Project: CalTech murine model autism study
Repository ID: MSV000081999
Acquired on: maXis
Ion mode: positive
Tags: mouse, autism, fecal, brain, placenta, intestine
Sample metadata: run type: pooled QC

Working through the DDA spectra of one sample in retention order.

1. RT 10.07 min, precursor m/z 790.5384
+++ (above 25% of base peak): 184.074 [C5H15NO4P+]	649.523 [C43H69O4+]	650.523 [C39H73NO4P+]	788.510	790.541 [C45H77NO8P+ (precursor)]
++ (5-25%): 454.188	585.154	603.536 [C39H71O4+]	605.548 [C39H73O4+]	651.523	749.637	786.324	786.506	787.511
ID: The ion is C45H77NO8P+. Likely class: Glycerophospholipids.

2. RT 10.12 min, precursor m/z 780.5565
+++ (above 25% of base peak): 184.073 [C5H15NO4P+]	780.557 [C44H79NO8P+ (precursor)]
++ (5-25%): 185.075
+ (below 5%): 124.998 [C2H6O4P+]
ID: phosphatidylcholine; PC 36:5; C44H78NO8P; [M+H]+.

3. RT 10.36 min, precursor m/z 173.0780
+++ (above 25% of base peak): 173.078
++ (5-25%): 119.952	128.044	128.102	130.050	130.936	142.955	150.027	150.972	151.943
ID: Unknown.

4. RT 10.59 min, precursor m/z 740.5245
+++ (above 25% of base peak): 599.503 [C39H67O4+]	600.509	740.523 [C41H75NO8P+ (precursor)]
++ (5-25%): 121.105	153.031 [C4H10O4P+]	208.141	257.239	269.226 [C20H29+]	313.275 [C19H37O3+]	314.276	330.281 [C22H36NO+]	595.829	599.702	601.519 [C39H69O4+]
ID: PE 36:4, C41H74NO8P, [M+H]+; phosphatidylethanolamine by its class-specific fragments. Only the total of carbons and double bonds is known.

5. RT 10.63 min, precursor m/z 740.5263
+++ (above 25% of base peak): 599.507 [C39H67O4+]	600.508	740.523 [C41H75NO8P+ (precursor)]
++ (5-25%): 184.073 [C5H15NO4P+]	313.273 [C19H37O3+]	601.510
+ (below 5%): 239.236 [C16H31O+]	314.276	330.280 [C22H36NO+]	436.281 [C21H43NO6P+]	738.423
ID: The ion is C41H75NO8P+. Likely class: Glycerophospholipids.

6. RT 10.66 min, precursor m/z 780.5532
+++ (above 25% of base peak): 184.073 [C5H15NO4P+]	780.551 [C44H79NO8P+ (precursor)]
++ (5-25%): 185.078
ID: phosphatidylcholine; PC 36:5; C44H78NO8P; [M+H]+. Sum composition; the individual chains are not resolved.

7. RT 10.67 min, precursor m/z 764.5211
+++ (above 25% of base peak): 623.503 [C41H67O4+]	624.494	762.503	764.528 [C43H75NO8P+ (precursor)]
++ (5-25%): 131.084	164.008	184.073 [C5H15NO4P+]	354.283	463.225 [C25H36O6P+]	599.496	621.480	622.493 [C37H69NO4P+]	719.451	762.584
ID: The ion is best explained as C43H75NO8P+.

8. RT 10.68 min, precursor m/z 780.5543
+++ (above 25% of base peak): 184.074 [C5H15NO4P+]	780.553 [C44H79NO8P+ (precursor)]
++ (5-25%): 124.998
+ (below 5%): 185.076
ID: Lipid: PC 36:5 (C44H78NO8P, [M+H]+).

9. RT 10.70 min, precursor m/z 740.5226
+++ (above 25% of base peak): 599.504 [C39H67O4+]	600.508	740.522 [C41H75NO8P+ (precursor)]
++ (5-25%): 313.272 [C19H37O3+]	314.280	601.509
ID: Lipid: PE 36:4 (C41H74NO8P, [M+H]+).

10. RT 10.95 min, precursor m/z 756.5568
+++ (above 25% of base peak): 184.073 [C5H15NO4P+]	756.552 [C42H79NO8P+ (precursor)]
+ (below 5%): 125.001 [C2H6O4P+]
ID: PC 34:3, C42H78NO8P, [M+H]+; phosphatidylcholine by its class-specific fragments.

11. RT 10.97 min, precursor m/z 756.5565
+++ (above 25% of base peak): 184.073 [C5H15NO4P+]	756.555 [C42H79NO8P+ (precursor)]
ID: phosphatidylcholine; PC 34:3; C42H78NO8P; [M+H]+.

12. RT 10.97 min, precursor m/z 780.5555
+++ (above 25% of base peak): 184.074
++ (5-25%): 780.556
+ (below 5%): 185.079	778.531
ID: Level 3: PC 36:5 | C44H78NO8P | [M+H]+. Only the total of carbons and double bonds is known.

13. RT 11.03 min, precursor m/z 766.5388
+++ (above 25% of base peak): 184.075 [C12H10NO+]	623.503	624.510 [C37H71NO4P+]	625.519 [C41H69O4+]	626.527 [C37H73NO4P+]	627.531	763.518	764.530	766.533
++ (5-25%): 339.289 [C21H39O3+]	385.272	621.484	622.491	762.509
ID: The ion is C43H77NO8P+. Likely class: Glycerophospholipids.

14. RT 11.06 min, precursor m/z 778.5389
+++ (above 25% of base peak): 184.073 [C5H15NO4P+]	778.536 [C44H77NO8P+ (precursor)]
++ (5-25%): 86.098	125.000 [C2H6O4P+]	146.981	573.483	595.469	719.458 [C41H68O8P+ loss of C3H9N]	720.463 [C40H67NO8P+ loss of C4H10]
+ (below 5%): 185.077
ID: [M+H]+ of PC 36:6, C44H76NO8P.

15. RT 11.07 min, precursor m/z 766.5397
+++ (above 25% of base peak): 625.521 [C41H69O4+]	626.525 [C37H73NO4P+]	766.539 [C43H77NO8P+ (precursor)]
++ (5-25%): 164.009 [C4H7NO4P+]	184.075 [C12H10NO+]	282.283	313.270	621.485	623.500	624.513	627.517	762.503	763.509	764.527
ID: The ion is C43H77NO8P+.

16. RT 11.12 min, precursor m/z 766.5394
+++ (above 25% of base peak): 625.518 [C41H69O4+]	626.520	766.536 [C43H77NO8P+ (precursor)]
++ (5-25%): 184.073 [C5H15NO4P+]	339.294	623.505 [C41H67O4+]	625.416 [C35H62O7P+]	625.463	627.513	763.515	764.525
+ (below 5%): 119.084 [C9H11+]	622.492 [C37H69NO4P+]	624.508
ID: The ion is C43H77NO8P+. Likely class: Glycerophospholipids.

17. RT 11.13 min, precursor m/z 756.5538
+++ (above 25% of base peak): 184.073 [C5H15NO4P+]	756.554 [C42H79NO8P+ (precursor)]
++ (5-25%): 185.077
ID: Level 3: PC 34:3 | C42H78NO8P | [M+H]+. Only the total of carbons and double bonds is known.

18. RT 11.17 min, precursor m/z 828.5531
+++ (above 25% of base peak): 645.485	828.554 [C46H80NNaO8P+ (precursor)]
++ (5-25%): 146.983	184.074	646.490	769.478 [C43H71NaO8P+ loss of C3H9N]	770.484
+ (below 5%): 86.097 [C5H12N+]	441.242	513.241	623.507	624.509	647.495	771.492 [C43H73NaO8P+ loss of C3H7N]
ID: The ion is C46H80NNaO8P+.

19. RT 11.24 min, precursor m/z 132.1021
+++ (above 25% of base peak): 86.097 [C5H12N+ loss of CH2O2]	132.102 [C6H14NO2+ (precursor)]
++ (5-25%): 88.005	109.963	110.014	120.025	121.026
+ (below 5%): 96.976
ID: Likely formula C6H13NO2 ([M+H]+, ion C6H14NO2+).
Candidates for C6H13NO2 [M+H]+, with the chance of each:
- 20% Isoleucine, CCC(C)C(N)C(=O)O
- 5% Leucine, CC(C)CC(N)C(=O)O
- 75% none of these

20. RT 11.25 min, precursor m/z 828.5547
+++ (above 25% of base peak): 645.487	828.554 [C46H80NNaO8P+ (precursor)]
++ (5-25%): 86.096 [C5H12N+]	146.983	623.505	646.493	769.484	770.485
+ (below 5%): 184.074	478.332	513.237 [C27H39NaO6P+]	624.506	647.493	771.495 [C43H73NaO8P+ loss of C3H7N]
ID: The ion is C46H80NNaO8P+. Likely class: Glycerophospholipids.

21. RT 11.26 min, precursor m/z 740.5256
+++ (above 25% of base peak): 599.506 [C39H67O4+]	600.505	740.519 [C41H75NO8P+ (precursor)]
++ (5-25%): 137.131 [C10H17+]	165.163 [C12H21+]	169.101 [C13H13+]	177.131	184.074	201.170	313.267	314.282 [C22H36N+]	330.280 [C22H36NO+]	361.274 [C23H37O3+]	625.323
ID: The ion is C41H75NO8P+. Likely class: Glycerophospholipids.

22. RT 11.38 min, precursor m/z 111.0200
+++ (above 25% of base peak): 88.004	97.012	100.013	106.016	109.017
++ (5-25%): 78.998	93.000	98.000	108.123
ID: No annotation.

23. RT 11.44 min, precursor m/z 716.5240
+++ (above 25% of base peak): 575.504 [C37H67O4+]	716.517 [C39H75NO8P+ (precursor)]
++ (5-25%): 313.266	314.267 [C18H36NO3+]	575.399	575.894	576.503	577.499	713.769
+ (below 5%): 85.102 [C6H13+]	95.087	282.265	519.980
ID: [M+H]+ of PE 34:2, C39H74NO8P (rule-based lipid annotation). Only the total of carbons and double bonds is known.

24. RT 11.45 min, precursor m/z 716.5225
+++ (above 25% of base peak): 575.505 [C37H67O4+]	576.498 [C36H66NO4+]	716.527 [C39H75NO8P+ (precursor)]
++ (5-25%): 239.234	306.273	577.509
ID: Level 3: PE 34:2 | C39H74NO8P | [M+H]+. Sum composition; the individual chains are not resolved.

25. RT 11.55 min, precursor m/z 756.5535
+++ (above 25% of base peak): 184.074 [C5H15NO4P+]	756.555 [C42H79NO8P+ (precursor)]
++ (5-25%): 185.075	752.993	753.481
+ (below 5%): 496.350	752.506
ID: Level 3: PC 34:3 | C42H78NO8P | [M+H]+.

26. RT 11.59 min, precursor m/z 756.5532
+++ (above 25% of base peak): 184.073 [C5H15NO4P+]	756.557 [C42H79NO8P+ (precursor)]
++ (5-25%): 125.000 [C2H6O4P+]	185.078
ID: phosphatidylcholine; PC 34:3; C42H78NO8P; [M+H]+. Sum composition; the individual chains are not resolved.

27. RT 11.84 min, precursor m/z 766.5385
+++ (above 25% of base peak): 625.521 [C41H69O4+]	626.522	766.538 [C43H77NO8P+ (precursor)]
++ (5-25%): 131.086 [C10H11+]	184.074 [C5H15NO4P+]	341.304 [C21H41O3+]	342.314 [C24H40N+]	623.503	624.510 [C37H71NO4P+]	627.518	764.518
+ (below 5%): 395.312 [C24H43O4+]
ID: The ion is C43H77NO8P+. Likely class: Glycerophospholipids.

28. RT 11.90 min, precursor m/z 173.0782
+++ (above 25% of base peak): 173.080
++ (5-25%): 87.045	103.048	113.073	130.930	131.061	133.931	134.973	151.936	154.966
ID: Not annotated.

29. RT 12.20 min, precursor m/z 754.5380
+++ (above 25% of base peak): 184.073 [C5H15NO4P+]	613.519 [C40H69O4+]	614.525	754.531 [C42H77NO8P+ (precursor)]
++ (5-25%): 146.979	313.276	327.289 [C20H39O3+]	341.308	361.268	368.878	550.498	695.464 [C39H68O8P+ loss of C3H9N]	751.536	752.550
ID: The ion is C42H77NO8P+. Likely class: Glycerophospholipids.

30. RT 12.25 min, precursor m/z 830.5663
+++ (above 25% of base peak): 184.074	647.501	828.555	830.571 [C46H82NNaO8P+ (precursor)]
++ (5-25%): 146.981 [C2H5NaO4P+]	625.511	645.491 [C43H65O4+]	648.508	769.482	771.493 [C43H73NaO8P+ loss of C3H9N]	772.498
+ (below 5%): 86.097 [C5H12N+]	646.492	770.487
ID: The ion is C46H82NNaO8P+. Likely class: Glycerophospholipids.

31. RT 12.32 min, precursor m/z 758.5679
+++ (above 25% of base peak): 184.072 [C5H15NO4P+]	758.569 [C42H81NO8P+ (precursor)]
++ (5-25%): 185.076
ID: Lipid: PC 34:2 (C42H80NO8P, [M+H]+).

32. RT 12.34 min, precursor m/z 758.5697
+++ (above 25% of base peak): 184.073 [C5H15NO4P+]	758.569 [C42H81NO8P+ (precursor)]
++ (5-25%): 755.540
ID: [M+H]+ of PC 34:2, C42H80NO8P (rule-based lipid annotation). Sum composition; the individual chains are not resolved.

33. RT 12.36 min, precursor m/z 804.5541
+++ (above 25% of base peak): 184.074 [C5H15NO4P+]
++ (5-25%): 621.488	804.554 [C46H79NO8P+ (precursor)]
ID: [M+H]+ of PC 38:7, C46H78NO8P.
